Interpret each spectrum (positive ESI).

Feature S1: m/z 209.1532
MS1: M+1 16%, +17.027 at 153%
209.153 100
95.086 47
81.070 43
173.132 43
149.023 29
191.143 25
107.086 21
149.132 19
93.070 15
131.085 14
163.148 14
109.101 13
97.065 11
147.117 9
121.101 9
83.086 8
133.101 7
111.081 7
The ion is C13H21O2+. RT 185 s. Collision energy 25.
Assigned peaks: 209.153 = C13H21O2+ (precursor); 191.143 = C13H19O+ (H2O lost); 173.132 = C13H17+ (2 H2O lost); 163.148 = C12H19+ (CH2O2 lost); 149.132 = C11H17+ (C2H4O2 lost); 147.117 = C11H15+ (C2H6O2 lost); 133.101 = C10H13+ (C3H8O2 lost); 131.085 = C10H11+ (C3H10O2 lost); 121.101 = C9H13+ (C4H8O2 lost); 111.081 = C7H11O+ (C6H10O lost); 109.101 = C8H13+; 107.086 = C8H11+; 97.065 = C6H9O+; 95.086 = C7H11+; 93.070 = C7H9+; 83.086 = C6H11+; 81.070 = C6H9+

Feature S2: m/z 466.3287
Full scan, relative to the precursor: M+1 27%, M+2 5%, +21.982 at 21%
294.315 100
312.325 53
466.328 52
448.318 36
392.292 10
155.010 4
Ion C23H49NO6P+, likely [M+H]+ of C23H48NO6P; structure open. RT 200 s. Collision energy 25.
Assigned peaks: 466.328 = C23H49NO6P+ (precursor); 448.318 = C23H47NO5P+ (H2O lost); 392.292 = C20H43NO4P+ (C3H6O2 lost); 312.325 = C20H42NO+; 294.315 = C20H40N+

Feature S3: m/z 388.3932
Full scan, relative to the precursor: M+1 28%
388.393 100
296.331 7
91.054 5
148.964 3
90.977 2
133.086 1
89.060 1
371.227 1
N-Benzyldimethylstearyl ammonium, CCCCCCCCCCCCCCCCCC[N+](C)(C)Cc1ccccc1 or a close isomer (C27H50N, [M]+). Class: Benzene and substituted derivatives. RT 193 s. Collision energy 25.
Candidates for C27H50N [M]+, with the chance of each: N-Benzyldimethylstearyl ammonium, CCCCCCCCCCCCCCCCCC[N+](C)(C)Cc1ccccc1 0.96; not listed 0.04
Assigned peaks: 388.393 = C27H50N+ (precursor); 296.331 = C20H42N+ (C7H8 lost); 91.054 = C7H7+

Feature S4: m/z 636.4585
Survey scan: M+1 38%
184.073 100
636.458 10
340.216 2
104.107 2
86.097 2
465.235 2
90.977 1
PC 25:0, C33H66NO8P, [M+H]+; phosphatidylcholine by its class-specific fragments. RT 172 s. Collision energy 25.
Assigned peaks: 636.458 = C33H67NO8P+ (precursor); 184.073 = C5H15NO4P+

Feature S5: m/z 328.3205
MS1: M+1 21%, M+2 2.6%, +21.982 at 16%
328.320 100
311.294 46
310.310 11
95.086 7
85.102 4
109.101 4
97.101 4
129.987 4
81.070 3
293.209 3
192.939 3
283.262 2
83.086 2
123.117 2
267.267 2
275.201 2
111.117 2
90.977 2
The ion is C20H42NO2+. Class: Organonitrogen compounds. RT 230 s. Collision energy 25.
Assigned peaks: 328.320 = C20H42NO2+ (precursor); 311.294 = C20H39O2+ (NH3 lost); 283.262 = C18H35O2+ (C2H7N lost); 123.117 = C9H15+; 109.101 = C8H13+; 97.101 = C7H13+; 95.086 = C7H11+; 85.102 = C6H13+; 83.086 = C6H11+; 81.070 = C6H9+

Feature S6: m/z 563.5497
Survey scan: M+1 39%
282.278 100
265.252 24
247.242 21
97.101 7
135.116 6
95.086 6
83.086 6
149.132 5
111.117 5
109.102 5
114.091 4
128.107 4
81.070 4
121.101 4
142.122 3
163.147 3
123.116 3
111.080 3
The ion is C36H71N2O2+. RT 176 s. Collision energy 25.
Assigned peaks: 282.278 = C18H36NO+; 265.252 = C18H33O+; 247.242 = C18H31+; 149.132 = C11H17+; 135.116 = C10H15+; 128.107 = C7H14NO+; 114.091 = C6H12NO+; 111.117 = C8H15+; 109.102 = C8H13+; 97.101 = C7H13+; 95.086 = C7H11+; 83.086 = C6H11+

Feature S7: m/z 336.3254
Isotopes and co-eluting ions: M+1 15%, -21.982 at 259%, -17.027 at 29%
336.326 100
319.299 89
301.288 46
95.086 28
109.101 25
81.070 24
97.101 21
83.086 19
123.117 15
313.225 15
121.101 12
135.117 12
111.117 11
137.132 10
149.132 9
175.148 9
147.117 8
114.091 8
The ion is C22H42NO+. RT 167 s. Collision energy 25.
Assigned peaks: 336.326 = C22H42NO+ (precursor); 319.299 = C22H39O+ (NH3 lost); 301.288 = C22H37+ (H2O + NH3 lost); 175.148 = C13H19+; 149.132 = C11H17+; 147.117 = C11H15+; 137.132 = C10H17+; 135.117 = C10H15+; 123.117 = C9H15+; 121.101 = C9H13+; 114.091 = C6H12NO+; 111.117 = C8H15+; 109.101 = C8H13+; 97.101 = C7H13+; 95.086 = C7H11+; 83.086 = C6H11+; 81.070 = C6H9+

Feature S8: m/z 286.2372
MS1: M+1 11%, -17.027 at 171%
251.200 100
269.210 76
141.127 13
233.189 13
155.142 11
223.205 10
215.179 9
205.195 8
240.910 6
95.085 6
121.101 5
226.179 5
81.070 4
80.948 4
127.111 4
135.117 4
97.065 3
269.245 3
Ion C16H32NO3+, likely [M+NH4]+ of C16H28O3; structure open. RT 167 s. Collision energy 25.
Assigned peaks: 269.210 = C16H29O3+ (NH3 lost); 251.200 = C16H27O2+ (H2O + NH3 lost); 233.189 = C16H25O+ (2 H2O + NH3 lost); 223.205 = C15H27O+ (CH5NO2 lost); 215.179 = C16H23+ (H9NO3 lost); 205.195 = C15H25+ (CH7NO3 lost); 155.142 = C10H19O+; 141.127 = C9H17O+; 121.101 = C9H13+; 95.085 = C7H11+; 81.070 = C6H9+

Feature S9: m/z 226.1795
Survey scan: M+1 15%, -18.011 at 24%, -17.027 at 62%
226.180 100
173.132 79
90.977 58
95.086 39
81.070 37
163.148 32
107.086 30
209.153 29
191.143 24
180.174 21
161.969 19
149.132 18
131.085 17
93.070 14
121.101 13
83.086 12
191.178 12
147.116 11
The ion is C13H24NO2+. RT 183 s. Collision energy 25.
Assigned peaks: 226.180 = C13H24NO2+ (precursor); 209.153 = C13H21O2+ (NH3 lost); 191.143 = C13H19O+ (H2O + NH3 lost); 180.174 = C12H22N+ (CH2O2 lost); 173.132 = C13H17+ (2 H2O + NH3 lost); 163.148 = C12H19+ (CH5NO2 lost); 149.132 = C11H17+ (C2H7NO2 lost); 147.116 = C11H15+ (C2H9NO2 lost); 131.085 = C10H11+ (C3H13NO2 lost); 121.101 = C9H13+; 107.086 = C8H11+; 95.086 = C7H11+; 93.070 = C7H9+; 83.086 = C6H11+; 81.070 = C6H9+

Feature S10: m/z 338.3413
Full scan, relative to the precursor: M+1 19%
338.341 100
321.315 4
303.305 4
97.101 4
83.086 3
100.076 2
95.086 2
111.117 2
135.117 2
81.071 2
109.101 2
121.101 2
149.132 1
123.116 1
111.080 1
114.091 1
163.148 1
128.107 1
The ion is C22H44NO+. Class: Fatty Acyls. RT 194 s. Collision energy 25.
Assigned peaks: 338.341 = C22H44NO+ (precursor); 321.315 = C22H41O+ (NH3 lost); 303.305 = C22H39+ (H2O + NH3 lost); 163.148 = C12H19+; 149.132 = C11H17+; 135.117 = C10H15+; 128.107 = C7H14NO+; 123.116 = C9H15+; 121.101 = C9H13+; 114.091 = C6H12NO+; 111.117 = C8H15+; 111.080 = C7H11O+; 109.101 = C8H13+; 100.076 = C5H10NO+; 97.101 = C7H13+; 95.086 = C7H11+; 83.086 = C6H11+; 81.071 = C6H9+

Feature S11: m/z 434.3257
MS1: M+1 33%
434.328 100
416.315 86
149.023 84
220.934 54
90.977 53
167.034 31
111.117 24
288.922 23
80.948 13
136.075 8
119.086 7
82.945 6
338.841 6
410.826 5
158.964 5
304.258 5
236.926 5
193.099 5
The ion is C26H44NO4+. RT 235 s. Collision energy 25.
Assigned peaks: 434.328 = C26H44NO4+ (precursor); 416.315 = C26H42NO3+ (H2O lost); 167.034 = C8H7O4+; 149.023 = C8H5O3+; 136.075 = C8H10NO+; 119.086 = C9H11+; 111.117 = C8H15+

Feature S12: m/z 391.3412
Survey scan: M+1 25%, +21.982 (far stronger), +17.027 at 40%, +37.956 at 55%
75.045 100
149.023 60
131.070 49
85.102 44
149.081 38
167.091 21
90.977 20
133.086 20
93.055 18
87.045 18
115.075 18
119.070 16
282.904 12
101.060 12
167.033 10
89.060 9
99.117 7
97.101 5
Ion C22H47O5+, likely [M+H]+ of C22H46O5; structure open. RT 211 s. Collision energy 25.
Candidates for C22H46O5 [M+H]+, with the chance of each: CC(C)CCCC(C)CCCC(C)CCCOCC(O)COCC(O)CO 0.24; 3-(3-hexadecoxy-2-hydroxypropoxy)propane-1,2-diol, CCCCCCCCCCCCCCCCOCC(O)COCC(O)CO 0.21; 3-(2-hexadecoxy-3-hydroxypropoxy)propane-1,2-diol, CCCCCCCCCCCCCCCCOC(CO)COCC(O)CO 0.04; not listed 0.51
Assigned peaks: 167.091 = C6H15O5+; 149.081 = C6H13O4+; 131.070 = C6H11O3+; 119.070 = C5H11O3+; 115.075 = C6H11O2+; 101.060 = C5H9O2+; 99.117 = C7H15+; 97.101 = C7H13+; 93.055 = C3H9O3+; 87.045 = C4H7O2+; 85.102 = C6H13+; 75.045 = C3H7O2+

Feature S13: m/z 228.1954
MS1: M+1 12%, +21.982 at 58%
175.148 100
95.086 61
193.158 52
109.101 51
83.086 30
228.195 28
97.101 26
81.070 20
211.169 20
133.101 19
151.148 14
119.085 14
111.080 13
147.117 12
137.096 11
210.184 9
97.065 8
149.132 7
The ion is C13H26NO2+. RT 186 s. Collision energy 25.
Assigned peaks: 228.195 = C13H26NO2+ (precursor); 211.169 = C13H23O2+ (NH3 lost); 210.184 = C13H24NO+ (H2O lost); 193.158 = C13H21O+ (H2O + NH3 lost); 175.148 = C13H19+ (2 H2O + NH3 lost); 151.148 = C11H19+ (C2H7NO2 lost); 149.132 = C11H17+ (C2H9NO2 lost); 147.117 = C11H15+ (C2H11NO2 lost); 133.101 = C10H13+ (C3H13NO2 lost); 119.085 = C9H11+; 111.080 = C7H11O+; 109.101 = C8H13+; 97.101 = C7H13+; 97.065 = C6H9O+; 95.086 = C7H11+; 83.086 = C6H11+; 81.070 = C6H9+

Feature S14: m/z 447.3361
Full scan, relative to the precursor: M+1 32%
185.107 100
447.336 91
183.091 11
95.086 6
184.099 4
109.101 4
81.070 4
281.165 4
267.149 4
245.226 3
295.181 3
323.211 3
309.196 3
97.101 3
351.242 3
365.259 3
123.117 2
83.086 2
Ion C30H43N2O+, likely [M+H]+ of C30H42N2O; structure open. Class: Benzene and substituted derivatives. RT 216 s. Collision energy 25.
Assigned peaks: 447.336 = C30H43N2O+ (precursor); 185.107 = C12H13N2+; 183.091 = C12H11N2+; 95.086 = C7H11+

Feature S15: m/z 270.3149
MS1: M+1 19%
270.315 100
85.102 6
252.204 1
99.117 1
The ion is C18H40N+. RT 175 s. Collision energy 25.
Assigned peaks: 270.315 = C18H40N+ (precursor); 99.117 = C7H15+; 85.102 = C6H13+

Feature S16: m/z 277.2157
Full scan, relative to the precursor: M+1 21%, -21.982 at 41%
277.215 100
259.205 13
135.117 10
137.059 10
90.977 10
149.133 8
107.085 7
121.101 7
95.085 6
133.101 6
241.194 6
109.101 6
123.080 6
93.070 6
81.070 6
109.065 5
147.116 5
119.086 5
The ion is C18H29O2+. RT 213 s. Collision energy 25.
Assigned peaks: 277.215 = C18H29O2+ (precursor); 259.205 = C18H27O+ (H2O lost); 149.133 = C11H17+; 147.116 = C11H15+; 137.059 = C8H9O2+; 135.117 = C10H15+; 133.101 = C10H13+; 123.080 = C8H11O+; 121.101 = C9H13+; 119.086 = C9H11+; 109.101 = C8H13+; 109.065 = C7H9O+; 107.085 = C8H11+; 95.085 = C7H11+; 93.070 = C7H9+; 81.070 = C6H9+

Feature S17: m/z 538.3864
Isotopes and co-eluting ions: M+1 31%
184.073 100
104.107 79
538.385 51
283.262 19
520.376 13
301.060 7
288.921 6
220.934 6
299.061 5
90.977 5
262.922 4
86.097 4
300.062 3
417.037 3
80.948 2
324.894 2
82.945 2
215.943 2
LPC 19:0, C27H56NO7P, [M+H]+; lysophosphatidylcholine by its class-specific fragments. RT 193 s. Collision energy 25.
Assigned peaks: 538.385 = C27H57NO7P+ (precursor); 520.376 = C27H55NO6P+ (H2O lost); 184.073 = C5H15NO4P+; 104.107 = C5H14NO+

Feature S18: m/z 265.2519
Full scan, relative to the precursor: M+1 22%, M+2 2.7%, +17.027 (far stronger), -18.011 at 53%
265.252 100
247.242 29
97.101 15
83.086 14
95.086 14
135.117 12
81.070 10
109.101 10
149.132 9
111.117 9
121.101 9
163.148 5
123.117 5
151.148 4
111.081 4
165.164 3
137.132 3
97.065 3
The ion is C18H33O+. RT 179 s. Collision energy 25.
Assigned peaks: 265.252 = C18H33O+ (precursor); 247.242 = C18H31+ (H2O lost); 165.164 = C12H21+; 163.148 = C12H19+; 151.148 = C11H19+; 149.132 = C11H17+; 137.132 = C10H17+; 135.117 = C10H15+; 123.117 = C9H15+; 121.101 = C9H13+; 111.117 = C8H15+; 111.081 = C7H11O+; 109.101 = C8H13+; 97.101 = C7H13+; 97.065 = C6H9O+; 95.086 = C7H11+; 83.086 = C6H11+; 81.070 = C6H9+

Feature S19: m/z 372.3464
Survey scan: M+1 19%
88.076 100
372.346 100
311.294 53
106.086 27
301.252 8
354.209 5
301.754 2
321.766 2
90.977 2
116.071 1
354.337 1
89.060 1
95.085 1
Ion C22H46NO3+, likely [M+H]+ of C22H45NO3; structure open. RT 177 s. Collision energy 25.
Candidates for C22H45NO3 [M+H]+, with the chance of each: N,N-bis(2-hydroxyethyl)octadecanamide, CCCCCCCCCCCCCCCCCC(=O)N(CCO)CCO 0.28; 2-(2-hydroxyethylamino)ethyl octadecanoate, CCCCCCCCCCCCCCCCCC(=O)OCCNCCO 0.24; not listed 0.48
Assigned peaks: 372.346 = C22H46NO3+ (precursor); 311.294 = C20H39O2+ (C2H7NO lost); 106.086 = C4H12NO2+; 88.076 = C4H10NO+

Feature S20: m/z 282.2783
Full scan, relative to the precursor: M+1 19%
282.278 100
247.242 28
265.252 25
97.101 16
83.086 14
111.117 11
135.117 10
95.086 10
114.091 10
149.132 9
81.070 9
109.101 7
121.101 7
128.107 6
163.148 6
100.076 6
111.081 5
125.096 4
The ion is C18H36NO+. RT 176 s. Collision energy 25.
Assigned peaks: 282.278 = C18H36NO+ (precursor); 265.252 = C18H33O+ (NH3 lost); 247.242 = C18H31+ (H2O + NH3 lost); 149.132 = C11H17+; 135.117 = C10H15+; 128.107 = C7H14NO+; 125.096 = C8H13O+; 121.101 = C9H13+; 114.091 = C6H12NO+; 111.117 = C8H15+; 111.081 = C7H11O+; 109.101 = C8H13+; 100.076 = C5H10NO+; 97.101 = C7H13+; 95.086 = C7H11+; 83.086 = C6H11+; 81.070 = C6H9+

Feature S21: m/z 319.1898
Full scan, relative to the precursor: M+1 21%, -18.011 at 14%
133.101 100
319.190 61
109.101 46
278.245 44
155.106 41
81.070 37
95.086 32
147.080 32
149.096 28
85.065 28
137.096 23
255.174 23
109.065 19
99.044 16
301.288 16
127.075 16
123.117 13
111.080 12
The ion is C19H27O4+. RT 167 s. Collision energy 25.
Assigned peaks: 319.190 = C19H27O4+ (precursor); 255.174 = C18H23O+ (CH2O2 + H2O lost); 155.106 = C9H15O2+; 149.096 = C10H13O+; 147.080 = C10H11O+; 137.096 = C9H13O+; 133.101 = C10H13+; 127.075 = C7H11O2+; 123.117 = C9H15+; 111.080 = C7H11O+; 109.101 = C8H13+; 109.065 = C7H9O+; 99.044 = C5H7O2+; 95.086 = C7H11+; 85.065 = C5H9O+; 81.070 = C6H9+

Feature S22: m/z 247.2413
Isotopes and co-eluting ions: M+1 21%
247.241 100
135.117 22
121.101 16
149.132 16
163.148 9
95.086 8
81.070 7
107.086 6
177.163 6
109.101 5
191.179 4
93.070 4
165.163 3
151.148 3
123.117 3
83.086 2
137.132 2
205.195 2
The ion is C18H31+. Possibly formed in the source. RT 176 s. Collision energy 25.
Assigned peaks: 247.241 = C18H31+ (precursor); 205.195 = C15H25+ (C3H6 lost); 191.179 = C14H23+ (C4H8 lost); 177.163 = C13H21+ (C5H10 lost); 165.163 = C12H21+ (C6H10 lost); 163.148 = C12H19+ (C6H12 lost); 151.148 = C11H19+ (C7H12 lost); 149.132 = C11H17+ (C7H14 lost); 137.132 = C10H17+; 135.117 = C10H15+; 123.117 = C9H15+; 121.101 = C9H13+; 109.101 = C8H13+; 107.086 = C8H11+; 95.086 = C7H11+; 93.070 = C7H9+; 83.086 = C6H11+; 81.070 = C6H9+

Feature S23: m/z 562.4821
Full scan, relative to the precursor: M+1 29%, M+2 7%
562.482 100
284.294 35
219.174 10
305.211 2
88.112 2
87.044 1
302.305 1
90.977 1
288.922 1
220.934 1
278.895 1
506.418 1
Precursor ion composition C35H64NO4+; no structure assigned. RT 212 s. Collision energy 25.
Assigned peaks: 562.482 = C35H64NO4+ (precursor); 305.211 = C19H29O3+; 284.294 = C18H38NO+; 219.174 = C15H23O+

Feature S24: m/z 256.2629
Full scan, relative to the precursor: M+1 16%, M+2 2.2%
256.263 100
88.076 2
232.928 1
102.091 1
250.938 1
The ion is C16H34NO+. RT 174 s. Collision energy 25.
Candidates for C16H33NO [M+H]+, with the chance of each: Palmitamide, CCCCCCCCCCCCCCCC(N)=O 0.17; N-(12-methyltridecyl)acetamide, CC(=O)NCCCCCCCCCCCC(C)C 0.04; 4-Dodecylmorpholine, CCCCCCCCCCCCN1CCOCC1 0.04; not listed 0.75
Assigned peaks: 256.263 = C16H34NO+ (precursor); 102.091 = C5H12NO+; 88.076 = C4H10NO+

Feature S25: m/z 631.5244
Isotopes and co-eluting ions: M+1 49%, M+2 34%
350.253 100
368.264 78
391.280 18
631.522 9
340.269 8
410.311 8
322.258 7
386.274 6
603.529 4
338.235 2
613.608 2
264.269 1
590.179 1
Precursor ion composition C35H71N2O7+; no structure assigned. RT 174 s. Collision energy 25.
Assigned peaks: 631.522 = C35H71N2O7+ (precursor); 410.311 = C20H44NO7+; 391.280 = C19H39N2O6+; 368.264 = C17H38NO7+; 350.253 = C17H36NO6+; 322.258 = C16H36NO5+

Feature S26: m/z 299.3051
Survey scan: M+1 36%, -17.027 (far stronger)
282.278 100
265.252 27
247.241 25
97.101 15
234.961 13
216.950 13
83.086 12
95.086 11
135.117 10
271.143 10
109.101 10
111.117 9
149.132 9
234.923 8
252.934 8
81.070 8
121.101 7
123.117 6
The ion is C18H39N2O+. RT 177 s. Collision energy 25.
Assigned peaks: 282.278 = C18H36NO+ (NH3 lost); 149.132 = C11H17+; 135.117 = C10H15+; 123.117 = C9H15+; 121.101 = C9H13+; 111.117 = C8H15+; 109.101 = C8H13+; 97.101 = C7H13+; 95.086 = C7H11+; 83.086 = C6H11+; 81.070 = C6H9+

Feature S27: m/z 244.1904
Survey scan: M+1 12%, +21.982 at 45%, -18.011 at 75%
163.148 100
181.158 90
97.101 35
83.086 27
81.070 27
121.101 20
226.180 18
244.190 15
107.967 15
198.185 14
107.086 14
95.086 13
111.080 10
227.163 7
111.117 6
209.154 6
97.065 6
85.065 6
The ion is C13H26NO3+. RT 207 s. Collision energy 25.
Assigned peaks: 244.190 = C13H26NO3+ (precursor); 227.163 = C13H23O3+ (NH3 lost); 226.180 = C13H24NO2+ (H2O lost); 209.154 = C13H21O2+ (H2O + NH3 lost); 198.185 = C12H24NO+ (CH2O2 lost); 181.158 = C12H21O+ (CH5NO2 lost); 163.148 = C12H19+ (CH7NO3 lost); 121.101 = C9H13+; 111.117 = C8H15+; 111.080 = C7H11O+; 107.086 = C8H11+; 97.101 = C7H13+; 97.065 = C6H9O+; 95.086 = C7H11+; 85.065 = C5H9O+; 83.086 = C6H11+; 81.070 = C6H9+

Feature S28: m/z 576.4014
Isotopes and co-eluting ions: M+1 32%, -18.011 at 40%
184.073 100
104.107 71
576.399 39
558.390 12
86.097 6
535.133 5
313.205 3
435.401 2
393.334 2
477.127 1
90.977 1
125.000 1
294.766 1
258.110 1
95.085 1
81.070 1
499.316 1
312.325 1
LPC 22:2, C30H58NO7P, [M+H]+; lysophosphatidylcholine by its class-specific fragments. RT 181 s. Collision energy 25.
Assigned peaks: 576.399 = C30H59NO7P+ (precursor); 558.390 = C30H57NO6P+ (H2O lost); 184.073 = C5H15NO4P+; 104.107 = C5H14NO+; 86.097 = C5H12N+

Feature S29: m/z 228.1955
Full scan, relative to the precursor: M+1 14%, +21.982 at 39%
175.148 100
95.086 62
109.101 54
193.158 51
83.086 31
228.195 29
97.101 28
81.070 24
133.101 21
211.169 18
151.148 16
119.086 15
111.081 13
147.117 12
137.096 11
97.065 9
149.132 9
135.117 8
The ion is C13H26NO2+. RT 206 s. Collision energy 25.
Assigned peaks: 228.195 = C13H26NO2+ (precursor); 211.169 = C13H23O2+ (NH3 lost); 193.158 = C13H21O+ (H2O + NH3 lost); 175.148 = C13H19+ (2 H2O + NH3 lost); 151.148 = C11H19+ (C2H7NO2 lost); 149.132 = C11H17+ (C2H9NO2 lost); 147.117 = C11H15+ (C2H11NO2 lost); 135.117 = C10H15+ (C3H11NO2 lost); 133.101 = C10H13+ (C3H13NO2 lost); 119.086 = C9H11+; 111.081 = C7H11O+; 109.101 = C8H13+; 97.101 = C7H13+; 97.065 = C6H9O+; 95.086 = C7H11+; 83.086 = C6H11+; 81.070 = C6H9+

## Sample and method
Organism: Homo sapiens
MS platform: ABI Sciex 6600 TripleTOF
Study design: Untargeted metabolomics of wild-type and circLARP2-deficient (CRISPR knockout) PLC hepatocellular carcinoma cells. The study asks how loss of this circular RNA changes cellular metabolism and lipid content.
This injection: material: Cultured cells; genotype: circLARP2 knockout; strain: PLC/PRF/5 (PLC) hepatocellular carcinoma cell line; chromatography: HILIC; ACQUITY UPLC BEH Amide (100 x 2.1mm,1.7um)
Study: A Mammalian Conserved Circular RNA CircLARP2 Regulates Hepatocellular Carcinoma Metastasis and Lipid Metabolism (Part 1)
